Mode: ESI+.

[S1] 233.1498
- 56.050 ... 0.089 C3H6N+ (C7H15NO4 lost)
- 70.065 ... 0.099 C4H8N+ (C6H13NO4 lost)
- 72.081 ... 0.088 C4H10N+ (C6H11NO4 lost)
- 74.060 ... 1.000 C3H8NO+ (C7H13NO3 lost)
- 84.045 ... 0.067 C4H6NO+ (C6H15NO3 lost)
- 84.081 ... 0.131 C5H10N+ (C5H11NO4 lost)
- 86.097 ... 0.437 C5H12N+ (C5H9NO4 lost)
- 114.066 ... 0.117
- 130.050 ... 0.063 C5H8NO3+ (C5H13NO lost)
- 132.102 ... 0.307 C6H14NO2+ (C4H7NO2 lost)
- 164.107 ... 0.064
- 187.144 ... 0.188 C9H19N2O2+ (CH2O2 lost)
- 188.071 ... 0.127
- 216.066 ... 0.094
Which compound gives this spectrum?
Composition C10H21N2O4+; not identified further. Retention time: 1.4 min.

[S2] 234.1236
- 58.066 ... 0.094 C3H8N+ (C9H8N2O2 lost)
- 72.081 ... 0.010
- 74.060 ... 0.048 C3H8NO+ (C9H8N2O lost)
- 84.081 ... 0.014
- 86.097 ... 0.031 C5H12N+ (C7H4N2O2 lost)
- 107.049 ... 0.216 C7H7O+ (C5H9N3O lost)
- 114.066 ... 0.011
- 132.102 ... 0.015
- 150.091 ... 0.089 C9H12NO+ (C3H4N2O lost)
- 164.107 ... 0.363 C10H14NO+ (C2H2N2O lost)
- 165.111 ... 0.011
- 170.064 ... 0.013
- 206.129 ... 0.041 C11H16N3O+ (CO lost)
- 234.124 ... 1.000 precursor
Best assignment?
Composition C12H16N3O2+; not identified further. Retention time: 1.1 min.

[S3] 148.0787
- 56.965 ... 0.048
- 75.027 ... 1.000 C3H7S+ (C3H7NO lost)
- 84.045 ... 0.147 C4H6NO+ (C2H8S lost)
- 84.081 ... 0.195 C5H10N+ (CH4OS lost)
- 88.953 ... 0.048
- 100.076 ... 0.708 C5H10NO+ (CH4S lost)
- 102.055 ... 0.052
- 105.070 ... 0.052
- 113.058 ... 0.177
- 126.066 ... 0.141
- 130.050 ... 0.051
- 130.086 ... 0.092
- 131.085 ... 0.048
- 148.076 ... 0.138
Identity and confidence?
Likely formula C6H13NOS ([M+H]+, ion C6H14NOS+). Class: Carboximidic acids and derivatives. Retention time: 1.4 min.
Chance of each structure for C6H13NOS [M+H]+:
- N-(2-methylsulfanylethyl)propanamide, CCC(=O)NCCSC (in silico), p=0.22
- none of these, p=0.78

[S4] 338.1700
- 70.065 ... 0.336 C4H8N+
- 72.081 ... 0.669 C4H10N+
- 84.081 ... 1.000 C5H10N+
- 86.097 ... 0.388 C5H12N+
- 116.071 ... 0.185 C5H10NO2+
- 120.081 ... 0.461 C8H10N+
- 129.102 ... 0.923 C6H13N2O+
- 130.086 ... 0.425 C6H12NO2+
- 136.076 ... 0.553 C8H10NO+
- 157.097 ... 0.184 C7H13N2O2+ (C9H11NO3 lost)
- 165.055 ... 0.233 C9H9O3+ (C7H15N3O2 lost)
- 182.081 ... 0.461 C9H12NO3+ (C7H12N2O2 lost)
- 193.097 ... 0.200 C10H13N2O2+ (C6H11NO3 lost)
- 338.170 ... 0.292 precursor
Best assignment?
Likely formula C16H23N3O5 ([M+H]+, ion C16H24N3O5+). Retention time: 1.2 min.

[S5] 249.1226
- 72.081 ... 0.140 C4H10N+ (C9H7NO3 lost)
- 84.081 ... 0.218 C5H10N+ (C8H7NO3 lost)
- 86.097 ... 0.173 C5H12N+ (C8H5NO3 lost)
- 132.081 ... 0.164 C9H10N+ (C4H7NO3 lost)
- 144.081 ... 0.390 C10H10N+ (C3H7NO3 lost)
- 158.097 ... 0.687 C11H12N+ (C2H5NO3 lost)
- 168.081 ... 0.233 C12H10N+ (CH7NO3 lost)
- 172.076 ... 0.480 C11H10NO+ (C2H7NO2 lost)
- 178.086 ... 0.439 C10H12NO2+ (C3H5NO lost)
- 188.071 ... 0.364 C11H10NO2+ (C2H7NO lost)
- 214.087 ... 0.533 C13H12NO2+ (H2O + NH3 lost)
- 231.113 ... 0.409 C13H15N2O2+ (H2O lost)
- 232.097 ... 1.000 C13H14NO3+ (NH3 lost)
- 249.124 ... 0.500 precursor
Best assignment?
Composition C13H17N2O3+; not identified further. Retention time: 1.2 min.
Chance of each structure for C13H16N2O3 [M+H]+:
- 2-amino-3-[2-(2-hydroxyethyl)-1H-indol-3-yl]propanoic acid, NC(Cc1c(CCO)[nH]c2ccccc12)C(=O)O, p=0.20
- none of these, p=0.80

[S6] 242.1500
- 70.065 ... 0.092 C4H8N+ (C7H12N2O3 lost)
- 84.045 ... 0.100 C4H6NO+ (C7H14N2O2 lost)
- 84.081 ... 0.431 C5H10N+ (C6H10N2O3 lost)
- 86.097 ... 0.336 C5H12N+ (C6H8N2O3 lost)
- 100.112 ... 0.257 C6H14N+ (C5H6N2O3 lost)
- 129.102 ... 0.382 C6H13N2O+ (C5H7NO2 lost)
- 134.096 ... 0.094 C9H12N+ (C2H8N2O3 lost)
- 155.071 ... 0.088 C8H11O3+ (C3H9N3 lost)
- 182.129 ... 0.149 C9H16N3O+ (C2H4O2 lost)
- 195.149 ... 0.081
- 196.145 ... 0.135 C10H18N3O+ (CH2O2 lost)
- 197.129 ... 0.270 C10H17N2O2+ (CH3NO lost)
- 224.140 ... 0.197 C11H18N3O2+ (H2O lost)
- 242.150 ... 1.000 precursor
Identity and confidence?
Likely formula C11H19N3O3 ([M+H]+, ion C11H20N3O3+). Retention time: 1.4 min.

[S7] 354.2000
- 70.065 ... 0.267 C4H8N+
- 72.081 ... 0.149 C4H10N+
- 84.081 ... 0.462 C5H10N+
- 86.097 ... 0.168 C5H12N+
- 110.071 ... 0.305 C5H8N3+
- 114.066 ... 0.161 C4H8N3O+
- 116.071 ... 0.192 C5H10NO2+
- 120.081 ... 0.092 C8H10N+
- 128.071 ... 0.095 C6H10NO2+
- 130.086 ... 0.126 C6H12NO2+
- 156.077 ... 0.098 C6H10N3O2+ (C11H18O3 lost)
- 191.118 ... 0.085 C11H15N2O+ (C6H13NO4 lost)
- 308.196 ... 0.143 C16H26N3O3+ (CH2O2 lost)
- 354.204 ... 1.000 precursor
Annotation?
Composition C17H28N3O5+; not identified further. Retention time: 1.4 min.

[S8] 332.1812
- 70.065 ... 0.173 C4H8N+
- 72.081 ... 0.339 C4H10N+
- 84.081 ... 0.501 C5H10N+
- 86.097 ... 1.000 C5H12N+
- 102.055 ... 0.335 C4H8NO2+
- 116.071 ... 0.152 C5H10NO2+
- 128.071 ... 0.200 C6H10NO2+
- 130.086 ... 0.256 C6H12NO2+
- 132.102 ... 0.182 C6H14NO2+
- 155.082 ... 0.206 C7H11N2O2+ (C7H15NO4 lost)
- 173.092 ... 0.537 C7H13N2O3+ (C7H13NO3 lost)
- 199.180 ... 0.186 C11H23N2O+ (C3H3NO5 lost)
- 201.087 ... 0.331 C8H13N2O4+ (C6H13NO2 lost)
- 202.086 ... 0.253 C12H12NO2+ (C2H14N2O4 lost)
Best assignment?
Likely formula C14H25N3O6 ([M+H]+, ion C14H26N3O6+). Retention time: 1.2 min.
Chance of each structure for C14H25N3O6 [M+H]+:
- Glu-Ala-Leu, CC(C)CC(NC(=O)C(C)NC(=O)C(N)CCC(=O)O)C(=O)O, p=0.17
- Glu-Ala-Ile, CCC(C)C(NC(=O)C(C)NC(=O)C(N)CCC(=O)O)C(=O)O, p=0.12
- none of these, p=0.71

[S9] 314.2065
- 70.066 ... 0.296 C4H8N+
- 72.081 ... 0.237 C4H10N+
- 84.081 ... 0.270 C5H10N+
- 86.097 ... 0.137 C5H12N+
- 110.071 ... 0.402 C5H8N3+
- 114.066 ... 0.259 C4H8N3O+
- 116.071 ... 0.295 C5H10NO2+ (C10H18N2O2 lost)
- 132.077 ... 0.202 C4H10N3O2+ (C11H18O2 lost)
- 156.077 ... 0.148 C6H10N3O2+ (C9H18O2 lost)
- 171.149 ... 0.096 C9H19N2O+ (C6H9NO3 lost)
- 209.027 ... 0.085
- 215.140 ... 0.148 C10H19N2O3+ (C5H9NO lost)
- 268.202 ... 0.238 C14H26N3O2+ (CH2O2 lost)
- 314.207 ... 1.000 precursor
Which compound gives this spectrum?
Likely formula C15H27N3O4 ([M+H]+, ion C15H28N3O4+). Retention time: 1.3 min.
Chance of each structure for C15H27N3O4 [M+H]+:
- Val-Val-Pro, CC(C)C(N)C(=O)NC(C(=O)N1CCCC1C(=O)O)C(C)C, p=0.25
- Pro-Val-Val, CC(C)C(NC(=O)C(NC(=O)C1CCCN1)C(C)C)C(=O)O, p=0.09
- none of these, p=0.66

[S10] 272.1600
- 70.066 ... 0.633 C4H8N+
- 72.081 ... 0.756 C4H10N+
- 84.081 ... 1.000 C5H10N+ (C7H12N2O4 lost)
- 86.097 ... 0.762 C5H12N+ (C7H10N2O4 lost)
- 100.076 ... 0.421 C5H10NO+ (C7H12N2O3 lost)
- 114.066 ... 0.260 C4H8N3O+ (C8H14O3 lost)
- 116.071 ... 0.582 C5H10NO2+ (C7H12N2O2 lost)
- 127.039 ... 0.429 C6H7O3+ (C6H15N3O lost)
- 129.102 ... 0.669 C6H13N2O+ (C6H9NO3 lost)
- 130.086 ... 0.251 C6H12NO2+ (C6H10N2O2 lost)
- 172.061 ... 0.273 C7H10NO4+ (C5H12N2 lost)
- 179.000 ... 0.270
- 226.156 ... 0.273 C11H20N3O2+ (CH2O2 lost)
- 272.159 ... 0.252 precursor
Which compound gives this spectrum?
Likely formula C12H21N3O4 ([M+H]+, ion C12H22N3O4+). Retention time: 1.2 min.

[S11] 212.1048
- 81.034 ... 0.068 C5H5O+ (C4H9N3O2 lost)
- 84.081 ... 0.080 C5H10N+ (C4H4N2O3 lost)
- 87.044 ... 0.111 C4H7O2+ (C5H7N3O lost)
- 107.049 ... 0.048 C7H7O+ (C2H7N3O2 lost)
- 125.060 ... 0.145 C7H9O2+ (C2H5N3O lost)
- 126.066 ... 0.165 C5H8N3O+ (C4H6O2 lost)
- 135.044 ... 0.053 C8H7O2+ (CH7N3O lost)
- 142.123 ... 0.098
- 149.060 ... 0.055
- 151.039 ... 0.144 C8H7O3+ (CH7N3 lost)
- 165.055 ... 0.082
- 167.070 ... 0.045
- 194.093 ... 1.000 C9H12N3O2+ (H2O lost)
- 212.105 ... 0.492 precursor
What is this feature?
Likely formula C9H13N3O3 ([M+H]+, ion C9H14N3O3+). Retention time: 1.0 min.

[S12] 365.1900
- 58.066 ... 0.115 C3H8N+
- 70.065 ... 0.130 C4H8N+
- 84.081 ... 0.202 C5H10N+
- 85.029 ... 0.096 C4H5O2+
- 86.060 ... 0.703 C4H8NO+
- 86.097 ... 0.646 C5H12N+
- 114.066 ... 0.100
- 128.107 ... 0.891 C7H14NO+
- 132.102 ... 0.345 C6H14NO2+
- 157.134 ... 0.104 C8H17N2O+
- 199.144 ... 0.182 C10H19N2O2+ (C5H10O6 lost)
- 203.139 ... 0.442 C9H19N2O3+ (C6H10O5 lost)
- 245.150 ... 1.000 C11H21N2O4+ (C4H8O4 lost)
- 281.149 ... 0.292 C14H21N2O4+ (CH8O4 lost)
Best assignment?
Likely formula C15H28N2O8 ([M+H]+, ion C15H29N2O8+). Class: Carboxylic acids and derivatives. Retention time: 1.1 min.

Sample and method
Organism or sample type: Homo sapiens
Mass spectrometer: Q Exactive
Extract: ethanol-water (9:1)
Material: feces
Clinical group: healthy
Method: C18 positive ESI, Q Exactive
Study: Amerindians UrbanizationGradient
Repository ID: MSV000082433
